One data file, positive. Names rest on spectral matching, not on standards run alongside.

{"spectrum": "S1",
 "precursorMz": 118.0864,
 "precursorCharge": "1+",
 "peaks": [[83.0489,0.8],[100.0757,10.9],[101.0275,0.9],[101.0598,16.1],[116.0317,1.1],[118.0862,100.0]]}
Composition C5H12NO2+; not identified further. Retention 0.3 min.
Peak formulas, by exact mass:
- 83.0489 = C5H7O+ (loss of H2O + NH3)
- 100.0757 = C5H10NO+ (loss of H2O)
- 101.0598 = C5H9O2+ (loss of NH3)
- 118.0862 = precursor

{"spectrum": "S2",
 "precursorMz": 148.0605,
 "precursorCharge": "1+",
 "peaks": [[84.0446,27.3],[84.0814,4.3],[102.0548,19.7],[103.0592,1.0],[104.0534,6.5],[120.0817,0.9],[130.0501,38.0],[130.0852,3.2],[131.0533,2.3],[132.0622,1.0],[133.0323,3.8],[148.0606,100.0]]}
Composition C5H10NO4+; not identified further. Retention 0.4 min.
Peak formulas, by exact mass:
- 84.0446 = C4H6NO+ (loss of CH2O2 + H2O)
- 102.0548 = C4H8NO2+ (loss of CH2O2)
- 130.0501 = C5H8NO3+ (loss of H2O)
- 148.0606 = precursor

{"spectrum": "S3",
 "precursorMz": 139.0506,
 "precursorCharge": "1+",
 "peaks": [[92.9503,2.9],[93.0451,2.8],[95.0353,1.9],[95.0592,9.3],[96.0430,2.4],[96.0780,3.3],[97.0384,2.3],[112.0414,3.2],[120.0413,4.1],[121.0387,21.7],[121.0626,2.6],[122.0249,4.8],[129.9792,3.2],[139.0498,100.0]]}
Likely formula C6H6N2O2 ([M+H]+, ion C6H7N2O2+). Retention 0.4 min.
Chance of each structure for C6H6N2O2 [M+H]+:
- 6-aminonicotinic acid, Nc1ccc(C(=O)O)cn1: 0.29
- 2-aminonicotinic acid, Nc1ncccc1C(=O)O: 0.13
- 1H-1,3-diazepine-5-carboxylic acid, O=C(O)C1=CN=CNC=C1: 0.07
- Urocanic acid, O=C(O)C=Cc1cnc[nH]1: 0.06
- 1H-diazepine-4-carboxylic acid, O=C(O)C1=CC=CNN=C1: 0.04
- something else: 0.41
Peak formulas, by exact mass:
- 93.0451 = C5H5N2+ (loss of CH2O2)
- 95.0592 = C5H7N2+ (loss of CO2)
- 96.0430 = C5H6NO+ (loss of HNCO)
- 97.0384 = C4H5N2O+ (loss of C2H2O)
- 121.0387 = C6H5N2O+ (loss of H2O)
- 122.0249 = C6H4NO2+ (loss of NH3)
- 139.0498 = precursor

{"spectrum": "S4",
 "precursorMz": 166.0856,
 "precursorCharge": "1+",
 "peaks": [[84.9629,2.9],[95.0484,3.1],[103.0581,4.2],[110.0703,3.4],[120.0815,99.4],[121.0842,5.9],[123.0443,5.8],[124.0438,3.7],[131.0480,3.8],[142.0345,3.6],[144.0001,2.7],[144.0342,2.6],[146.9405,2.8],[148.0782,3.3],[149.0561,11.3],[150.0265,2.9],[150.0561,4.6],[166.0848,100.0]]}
Likely formula C9H11NO2 ([M+H]+, ion C9H12NO2+). Retention 0.4 min.
Chance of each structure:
- Phenylalanine, NC(Cc1ccccc1)C(=O)O as [M+H]+: 0.25
- Cinnamic acid, O=C(O)C=Cc1ccccc1 as [M+NH4]+: 0.05
- something else: 0.70
Peak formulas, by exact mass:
- 120.0815 = C8H10N+ (loss of CH2O2)
- 123.0443 = C7H7O2+ (loss of C2H5N)
- 150.0561 = C8H8NO2+ (loss of CH4)
- 166.0848 = precursor

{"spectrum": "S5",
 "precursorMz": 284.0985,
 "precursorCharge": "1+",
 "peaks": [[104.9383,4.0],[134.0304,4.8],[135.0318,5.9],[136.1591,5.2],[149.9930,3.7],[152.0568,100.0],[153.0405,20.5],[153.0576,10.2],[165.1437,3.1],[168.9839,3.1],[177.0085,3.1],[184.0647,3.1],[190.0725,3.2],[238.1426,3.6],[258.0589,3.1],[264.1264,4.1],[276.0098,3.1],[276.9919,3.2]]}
Likely formula C10H13N5O5 ([M+H]+, ion C10H14N5O5+). Retention 1.0 min.
Chance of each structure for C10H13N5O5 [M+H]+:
- Guanosine, Nc1nc2c(ncn2C2OC(CO)C(O)C2O)c(=O)[nH]1: 0.09
- Crotonoside, Nc1nc(O)nc2c1ncn2C1OC(CO)C(O)C1O: 0.04
- 7-beta-Ribofuranosylguanine, Nc1nc2ncn(C3OC(CO)C(O)C3O)c2c(=O)[nH]1: 0.04
- something else: 0.83
Peak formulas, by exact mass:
- 152.0568 = C5H6N5O+
- 153.0405 = C5H5N4O2+

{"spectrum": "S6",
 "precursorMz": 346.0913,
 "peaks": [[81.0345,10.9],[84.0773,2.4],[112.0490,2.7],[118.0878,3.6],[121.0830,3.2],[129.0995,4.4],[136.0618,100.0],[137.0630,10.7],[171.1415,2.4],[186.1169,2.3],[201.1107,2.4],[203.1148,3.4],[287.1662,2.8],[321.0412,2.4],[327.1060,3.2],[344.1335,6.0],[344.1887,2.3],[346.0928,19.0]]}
Not annotated. Retention 1.2 min.

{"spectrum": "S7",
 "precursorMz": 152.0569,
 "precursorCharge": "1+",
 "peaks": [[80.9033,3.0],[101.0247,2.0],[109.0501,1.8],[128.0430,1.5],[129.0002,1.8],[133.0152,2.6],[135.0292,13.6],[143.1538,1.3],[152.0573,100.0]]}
Composition C5H6N5O+; not identified further. Retention 1.2 min.
Peak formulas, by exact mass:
- 109.0501 = C4H5N4+ (loss of HNCO)
- 135.0292 = C5H3N4O+ (loss of NH3)
- 152.0573 = precursor

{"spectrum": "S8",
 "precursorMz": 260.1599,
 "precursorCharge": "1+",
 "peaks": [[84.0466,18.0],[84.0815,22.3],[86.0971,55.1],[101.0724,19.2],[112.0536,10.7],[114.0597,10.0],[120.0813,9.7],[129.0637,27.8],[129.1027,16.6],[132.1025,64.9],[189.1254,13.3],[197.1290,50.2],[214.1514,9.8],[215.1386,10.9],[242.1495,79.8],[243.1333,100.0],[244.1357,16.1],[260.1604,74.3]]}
Likely formula C11H21N3O4 ([M+H]+, ion C11H22N3O4+). Likely class: Carboxylic acids and derivatives. Retention 1.2 min.
Peak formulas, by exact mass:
- 84.0815 = C5H10N+
- 86.0971 = C5H12N+
- 120.0813 = C8H10N+
- 129.1027 = C6H13N2O+
- 132.1025 = C6H14NO2+
- 197.1290 = C10H17N2O2+ (loss of CH5NO2)
- 215.1386 = C10H19N2O3+ (loss of CH3NO)
- 242.1495 = C11H20N3O3+ (loss of H2O)
- 243.1333 = C11H19N2O4+ (loss of NH3)
- 260.1604 = precursor

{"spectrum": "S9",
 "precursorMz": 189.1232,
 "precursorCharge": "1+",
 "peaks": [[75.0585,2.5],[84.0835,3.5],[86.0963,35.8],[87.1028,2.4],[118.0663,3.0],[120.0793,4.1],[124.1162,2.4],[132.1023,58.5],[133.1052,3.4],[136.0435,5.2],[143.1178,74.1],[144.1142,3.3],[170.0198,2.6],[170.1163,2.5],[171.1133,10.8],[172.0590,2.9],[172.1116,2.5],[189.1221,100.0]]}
Composition C8H17N2O3+; not identified further. Retention 1.3 min.
Peak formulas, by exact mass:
- 86.0963 = C5H12N+
- 118.0663 = C8H8N+ (loss of H9NO3)
- 132.1023 = C6H14NO2+ (loss of C2H3NO)
- 143.1178 = C7H15N2O+ (loss of CH2O2)
- 171.1133 = C8H15N2O2+ (loss of H2O)
- 189.1221 = precursor

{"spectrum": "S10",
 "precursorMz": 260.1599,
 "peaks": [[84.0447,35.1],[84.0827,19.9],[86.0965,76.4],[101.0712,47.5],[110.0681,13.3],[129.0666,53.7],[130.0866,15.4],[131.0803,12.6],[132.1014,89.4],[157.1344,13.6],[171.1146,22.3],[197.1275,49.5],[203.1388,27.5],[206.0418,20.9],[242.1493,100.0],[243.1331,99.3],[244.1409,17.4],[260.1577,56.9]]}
Unassigned. Retention 1.3 min.

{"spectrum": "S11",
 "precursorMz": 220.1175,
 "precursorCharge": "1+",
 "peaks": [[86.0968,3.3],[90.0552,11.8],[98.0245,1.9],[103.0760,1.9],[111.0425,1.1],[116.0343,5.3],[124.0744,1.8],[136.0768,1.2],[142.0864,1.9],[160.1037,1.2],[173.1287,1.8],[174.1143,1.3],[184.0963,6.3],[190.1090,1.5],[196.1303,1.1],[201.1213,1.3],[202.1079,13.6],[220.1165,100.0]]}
Tentative: pantothenic acid (C9H17NO5, [M+H]+), CC(C)(CO)C(O)C(=O)NCCC(=O)O, or a close isomer. Retention 1.3 min.
Peak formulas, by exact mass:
- 90.0552 = C3H8NO2+
- 98.0245 = C4H4NO2+
- 103.0760 = C5H11O2+
- 116.0343 = C4H6NO3+
- 124.0744 = C7H10NO+ (loss of C2H8O4)
- 184.0963 = C9H14NO3+ (loss of 2 H2O)
- 202.1079 = C9H16NO4+ (loss of H2O)
- 220.1165 = precursor

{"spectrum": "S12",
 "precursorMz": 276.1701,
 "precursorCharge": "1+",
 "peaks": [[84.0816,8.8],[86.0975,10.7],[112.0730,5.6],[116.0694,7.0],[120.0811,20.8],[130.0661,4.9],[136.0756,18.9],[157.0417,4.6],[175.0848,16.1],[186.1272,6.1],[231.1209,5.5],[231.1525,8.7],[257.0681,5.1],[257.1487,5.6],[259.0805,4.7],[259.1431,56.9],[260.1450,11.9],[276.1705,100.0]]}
Composition C15H22N3O2+; not identified further. Retention 1.4 min.
Chance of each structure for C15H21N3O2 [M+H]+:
- 3-(4-aminobutyl)-6-benzylpiperazine-2,5-dione, NCCCCC1NC(=O)C(Cc2ccccc2)NC1=O: 0.41
- something else: 0.59
Peak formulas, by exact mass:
- 84.0816 = C5H10N+
- 86.0975 = C5H12N+
- 116.0694 = C5H10NO2+
- 120.0811 = C8H10N+
- 130.0661 = C9H8N+
- 136.0756 = C8H10NO+
- 186.1272 = C13H16N+ (loss of C2H6N2O2)
- 259.1431 = C15H19N2O2+ (loss of NH3)
- 276.1705 = precursor

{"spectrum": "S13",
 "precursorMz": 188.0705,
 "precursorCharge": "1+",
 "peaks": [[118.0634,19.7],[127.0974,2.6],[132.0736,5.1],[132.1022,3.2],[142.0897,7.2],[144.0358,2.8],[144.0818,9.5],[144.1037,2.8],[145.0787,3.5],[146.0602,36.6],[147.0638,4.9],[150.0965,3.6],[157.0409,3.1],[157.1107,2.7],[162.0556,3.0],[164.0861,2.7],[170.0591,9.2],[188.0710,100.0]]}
Composition C11H10NO2+; not identified further. Retention 1.4 min.
Peak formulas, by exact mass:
- 144.0818 = C10H10N+ (loss of CO2)
- 146.0602 = C9H8NO+ (loss of C2H2O)
- 162.0556 = C9H8NO2+ (loss of C2H2)
- 170.0591 = C11H8NO+ (loss of H2O)
- 188.0710 = precursor

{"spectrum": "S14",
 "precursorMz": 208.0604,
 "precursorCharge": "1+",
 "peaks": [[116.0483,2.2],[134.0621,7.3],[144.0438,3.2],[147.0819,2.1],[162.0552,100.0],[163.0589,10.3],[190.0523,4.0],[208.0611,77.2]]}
Likely formula C10H9NO4 ([M+H]+, ion C10H10NO4+). Retention 1.5 min.
Chance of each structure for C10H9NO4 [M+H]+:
- 2-(7-hydroxy-2-oxo-1,3-dihydroindol-3-yl)acetic acid, O=C(O)CC1C(=O)Nc2c(O)cccc21: 0.14
- 2-(6-hydroxy-2-oxo-1,3-dihydroindol-3-yl)acetic acid, O=C(O)CC1C(=O)Nc2cc(O)ccc21: 0.05
- 2-(5-hydroxy-2-oxo-1,3-dihydroindol-3-yl)acetic acid, O=C(O)CC1C(=O)Nc2ccc(O)cc21 (in silico): 0.03
- something else: 0.78
Peak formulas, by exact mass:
- 162.0552 = C9H8NO2+ (loss of CH2O2)
- 208.0611 = precursor

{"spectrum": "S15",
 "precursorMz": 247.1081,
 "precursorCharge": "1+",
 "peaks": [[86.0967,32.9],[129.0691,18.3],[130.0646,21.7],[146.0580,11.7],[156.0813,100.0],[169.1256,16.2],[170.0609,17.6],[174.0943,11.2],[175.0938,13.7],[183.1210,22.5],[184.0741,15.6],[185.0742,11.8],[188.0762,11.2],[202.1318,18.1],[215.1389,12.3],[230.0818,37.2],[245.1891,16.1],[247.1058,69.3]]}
Composition C13H15N2O3+; not identified further. Retention 1.6 min.
Peak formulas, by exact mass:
- 129.0691 = C10H9+
- 130.0646 = C9H8N+
- 156.0813 = C11H10N+ (loss of C2H5NO3)
- 170.0609 = C11H8NO+ (loss of C2H7NO2)
- 184.0741 = C12H10NO+ (loss of CH5NO2)
- 230.0818 = C13H12NO3+ (loss of NH3)
- 247.1058 = precursor

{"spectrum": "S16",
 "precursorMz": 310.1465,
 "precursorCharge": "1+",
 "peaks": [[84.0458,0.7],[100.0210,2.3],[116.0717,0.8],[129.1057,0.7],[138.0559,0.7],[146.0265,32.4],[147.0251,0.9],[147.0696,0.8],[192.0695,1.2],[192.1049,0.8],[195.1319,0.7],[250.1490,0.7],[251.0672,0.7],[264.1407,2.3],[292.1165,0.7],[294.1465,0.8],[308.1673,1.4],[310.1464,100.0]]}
Likely formula C16H23NO3S ([M+H]+, ion C16H24NO3S+). Likely class: Carboxylic acids and derivatives. Retention 1.6 min.
Chance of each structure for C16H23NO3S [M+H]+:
- CCC(C)(C)c1ccc(OCC2NC(C(=O)O)CS2)cc1: 0.15
- Cc1ccc(C(C)(C)C)c(OCC2NC(C(=O)O)CS2)c1: 0.04
- something else: 0.81
Peak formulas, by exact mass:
- 100.0210 = C4H6NS+
- 146.0265 = C5H8NO2S+
- 264.1407 = C15H22NOS+ (loss of CH2O2)
- 310.1464 = precursor

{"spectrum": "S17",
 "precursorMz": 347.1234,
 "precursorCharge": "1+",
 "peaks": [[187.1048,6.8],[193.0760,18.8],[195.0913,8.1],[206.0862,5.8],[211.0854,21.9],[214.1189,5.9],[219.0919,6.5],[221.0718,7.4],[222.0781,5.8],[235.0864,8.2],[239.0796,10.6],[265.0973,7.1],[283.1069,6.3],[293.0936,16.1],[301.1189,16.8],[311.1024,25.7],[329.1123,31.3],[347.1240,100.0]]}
Likely formula C17H18N2O6 ([M+H]+, ion C17H19N2O6+). Retention 1.7 min.
Chance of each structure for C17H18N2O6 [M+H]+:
- O=C(O)c1cc2c([nH]c3ccccc32)c(C(O)CC(O)C(O)CO)n1 (in silico): 0.18
- something else: 0.82
Peak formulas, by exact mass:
- 193.0760 = C13H9N2+
- 195.0913 = C13H11N2+
- 211.0854 = C13H11N2O+
- 219.0919 = C15H11N2+
- 221.0718 = C14H9N2O+
- 235.0864 = C15H11N2O+
- 239.0796 = C14H11N2O2+
- 265.0973 = C16H13N2O2+ (loss of CH6O4)
- 283.1069 = C16H15N2O3+ (loss of CH2O2 + H2O)
- 293.0936 = C17H13N2O3+ (loss of 3 H2O)
- 301.1189 = C16H17N2O4+ (loss of CH2O2)
- 311.1024 = C17H15N2O4+ (loss of 2 H2O)
- 329.1123 = C17H17N2O5+ (loss of H2O)
- 347.1240 = precursor

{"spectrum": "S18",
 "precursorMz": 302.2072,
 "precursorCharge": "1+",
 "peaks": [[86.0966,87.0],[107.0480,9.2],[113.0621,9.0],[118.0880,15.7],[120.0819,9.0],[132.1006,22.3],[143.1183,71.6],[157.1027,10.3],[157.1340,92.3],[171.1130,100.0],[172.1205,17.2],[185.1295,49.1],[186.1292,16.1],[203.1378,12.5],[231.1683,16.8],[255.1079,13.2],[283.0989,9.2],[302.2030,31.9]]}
Likely formula C14H27N3O4 ([M+H]+, ion C14H28N3O4+). Retention 1.8 min.
Chance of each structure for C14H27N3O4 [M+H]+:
- Ala-Leu-Val, CC(C)CC(NC(=O)C(C)N)C(=O)NC(C(=O)O)C(C)C: 0.17
- Ala-Ile-Val, CCC(C)C(NC(=O)C(C)N)C(=O)NC(C(=O)O)C(C)C: 0.09
- Ala-Val-Leu, CC(C)CC(NC(=O)C(NC(=O)C(C)N)C(C)C)C(=O)O: 0.03
- something else: 0.71
Peak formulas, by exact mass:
- 86.0966 = C5H12N+
- 120.0819 = C8H10N+
- 132.1006 = C6H14NO2+
- 143.1183 = C7H15N2O+
- 157.1340 = C8H17N2O+
- 171.1130 = C8H15N2O2+
- 185.1295 = C9H17N2O2+
- 186.1292 = C13H16N+
- 203.1378 = C9H19N2O3+ (loss of C5H9NO)
- 231.1683 = C11H23N2O3+ (loss of C3H5NO)

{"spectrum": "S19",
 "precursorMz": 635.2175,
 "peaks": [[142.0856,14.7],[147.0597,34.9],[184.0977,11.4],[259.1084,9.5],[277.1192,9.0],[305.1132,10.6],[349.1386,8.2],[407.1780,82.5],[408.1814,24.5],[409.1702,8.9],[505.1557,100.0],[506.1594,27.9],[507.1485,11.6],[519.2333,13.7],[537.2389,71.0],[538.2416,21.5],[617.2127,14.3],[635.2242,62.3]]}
Unassigned. Retention 1.9 min.

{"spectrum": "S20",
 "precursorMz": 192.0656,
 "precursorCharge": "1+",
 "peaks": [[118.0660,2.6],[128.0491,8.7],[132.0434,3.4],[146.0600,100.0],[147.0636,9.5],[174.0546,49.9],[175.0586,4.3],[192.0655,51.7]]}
Composition C10H10NO3+; not identified further. Retention 2.0 min.
Peak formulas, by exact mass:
- 128.0491 = C9H6N+ (loss of CH2O2 + H2O)
- 146.0600 = C9H8NO+ (loss of CH2O2)
- 174.0546 = C10H8NO2+ (loss of H2O)
- 192.0655 = precursor

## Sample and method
Organism or sample type: Mus musculus
Acquired on: maXis
Material: cecum
Treatment: control with PIC
Dataset: CalTech murine model autism study
